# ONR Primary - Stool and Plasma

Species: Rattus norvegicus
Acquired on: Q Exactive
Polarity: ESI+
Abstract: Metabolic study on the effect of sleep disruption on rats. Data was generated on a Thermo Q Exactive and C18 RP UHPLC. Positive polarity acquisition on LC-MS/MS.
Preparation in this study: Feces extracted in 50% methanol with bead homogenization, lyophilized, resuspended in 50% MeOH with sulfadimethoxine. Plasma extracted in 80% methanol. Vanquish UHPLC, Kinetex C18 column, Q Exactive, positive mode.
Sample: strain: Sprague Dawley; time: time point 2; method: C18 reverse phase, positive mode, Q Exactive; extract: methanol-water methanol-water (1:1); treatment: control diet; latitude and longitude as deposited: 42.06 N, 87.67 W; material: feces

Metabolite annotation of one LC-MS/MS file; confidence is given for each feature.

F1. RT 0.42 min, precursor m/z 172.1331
strong (>30%): 110.0968 [C7H12N+ (C2H6O2 lost)] 172.1332 [C9H18NO2+ precursor]
medium (5-30%): 154.0863 154.1227 [C9H16NO+ (H2O lost)]
weak (<5%): 70.0659 [C4H8N+] 72.0815 [C4H10N+] 83.0498 [C5H7O+ (C4H11NO lost)] 84.0813 [C5H10N+ (C4H8O2 lost)] 100.0762 [C5H10NO+ (C4H8O lost)] 114.0917 [C6H12NO+ (C3H6O lost)]
Annotation: Composition C9H18NO2+; not identified further.

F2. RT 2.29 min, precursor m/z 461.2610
strong (>30%): 86.0971 [C5H12N+] 173.1287 [C8H17N2O2+]
medium (5-30%): 72.0814 [C4H10N+] 75.9662 87.1006 101.8515 135.0976 201.1232 [C9H17N2O3+] 261.1447 [C11H21N2O5+] 291.0024
Annotation: Likely formula C20H36N4O8 ([M+H]+, ion C20H37N4O8+).

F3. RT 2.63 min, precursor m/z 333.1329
strong (>30%): 123.0441 [C7H7O2+] 149.0597 [C9H9O2+] 173.1283 187.0753 [C12H11O2+] 279.1013 [C18H15O3+ (3 H2O lost)] 297.1120 [C18H17O4+ (2 H2O lost)]
medium (5-30%): 86.0970 145.0650 [C10H9O+] 205.0860 [C12H13O3+] 298.1154
Annotation: Level 4: C18H21O6+.

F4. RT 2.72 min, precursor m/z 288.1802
strong (>30%): 128.0708 [C6H10NO2+] 156.0655 [C7H10NO3+] 174.0760 [C7H12NO4+]
medium (5-30%): 84.0813 [C5H10N+] 101.0601 [C5H9O2+] 269.1900 288.1776
weak (<5%): 93.0704 [C7H9+] 126.0915 [C7H12NO+] 242.1741
Annotation: Likely formula C14H25NO5 ([M+H]+, ion C14H26NO5+).

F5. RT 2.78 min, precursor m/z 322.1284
strong (>30%): 55.0551 [C4H7+] 101.0602 [C5H9O2+] 178.0864 [C10H12NO2+] 322.1288 [C16H20NO6+ precursor]
medium (5-30%): 83.0497 [C5H7O+] 196.0964 [C10H14NO3+] 204.1387 [C13H18NO+] 222.0768 [C11H12NO4+] 222.1488 [C13H20NO2+ (C3O4 lost)] 278.1399 [C15H20NO4+ (CO2 lost)]
Annotation: Composition C16H20NO6+; not identified further.

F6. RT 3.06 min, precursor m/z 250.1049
strong (>30%): 174.0888 [C9H13NNaO+ (C2H4O3 lost)] 218.0789 [C10H13NNaO3+ (CH4O lost)] 250.1051 [C11H17NNaO4+ precursor]
medium (5-30%): 101.0603 [C5H9O2+] 150.1281 219.0824 236.0892 [C10H15NNaO4+ (CH2 lost)]
weak (<5%): 195.1162
Annotation: Likely formula C11H17NO4 ([M+Na]+, ion C11H17NNaO4+).

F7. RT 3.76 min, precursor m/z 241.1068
strong (>30%): 181.0859 [C10H13O3+ (C2H4O2 lost)]
medium (5-30%): 56.9657 95.0861 [C7H11+] 121.0651 [C8H9O+] 131.0858 [C10H11+] 133.0648 [C9H9O+] 135.0804 [C9H11O+] 147.0804 [C10H11O+ (C2H6O4 lost)] 185.1331
weak (<5%): 159.1165
Annotation: Likely formula C12H16O5 ([M+H]+, ion C12H17O5+).

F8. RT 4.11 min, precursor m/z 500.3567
strong (>30%): 411.2887 429.3010 [C27H41O4+ (H9NO3 lost)]
medium (5-30%): 84.0814 157.1019 [C12H13+] 159.1165 [C12H15+] 173.1325 [C13H17+] 213.1645 [C16H21+] 253.1956 [C19H25+] 412.2925 430.3030
Annotation: Likely formula C27H46O7 ([M+NH4]+, ion C27H50NO7+).
